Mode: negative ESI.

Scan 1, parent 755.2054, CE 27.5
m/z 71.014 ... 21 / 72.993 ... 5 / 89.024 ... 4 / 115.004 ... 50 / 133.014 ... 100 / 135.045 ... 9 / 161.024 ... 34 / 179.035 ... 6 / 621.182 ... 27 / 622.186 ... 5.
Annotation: The ion is C33H39O20-. (p = 0.98).
Annotated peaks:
  m/z 621.182 C29H33O15-
  m/z 179.035 C9H7O4-
  m/z 161.024 C9H5O3-
  m/z 135.045 C8H7O2-
  m/z 133.014 C4H5O5-
  m/z 115.004 C4H3O4-
  m/z 89.024 C3H5O3-
  m/z 72.993 C2HO3-
  m/z 71.014 C3H3O2-

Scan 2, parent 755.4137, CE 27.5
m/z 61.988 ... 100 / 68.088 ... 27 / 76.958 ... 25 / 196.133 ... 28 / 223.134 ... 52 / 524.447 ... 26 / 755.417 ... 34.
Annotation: Unassigned.

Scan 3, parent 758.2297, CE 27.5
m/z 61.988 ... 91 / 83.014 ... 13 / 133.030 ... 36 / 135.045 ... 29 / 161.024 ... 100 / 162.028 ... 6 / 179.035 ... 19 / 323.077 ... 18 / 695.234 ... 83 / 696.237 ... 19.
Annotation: Not annotated.

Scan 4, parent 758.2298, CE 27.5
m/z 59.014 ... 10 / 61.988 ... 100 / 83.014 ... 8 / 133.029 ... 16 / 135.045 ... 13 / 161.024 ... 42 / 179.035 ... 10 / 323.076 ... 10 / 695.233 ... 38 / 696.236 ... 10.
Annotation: Formula only (level 4): ion C39H30F2N9O6-; adduct uncertain.
Annotated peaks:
  m/z 323.076 C17H9F2N4O-
  m/z 135.045 C8H7O2-
  m/z 133.029 C8H5O2-
  m/z 83.014 C4H3O2-
  m/z 59.014 C2H3O2-

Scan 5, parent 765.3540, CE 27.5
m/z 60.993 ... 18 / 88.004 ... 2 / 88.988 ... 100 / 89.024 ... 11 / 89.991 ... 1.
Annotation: No confident match or formula.

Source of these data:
Organism listed for the study: Forsythia viridissima
Instrument: Q Exactive
Study: Reference metabolome of Forsythia viridissima, several tissues, redundant spectra removed
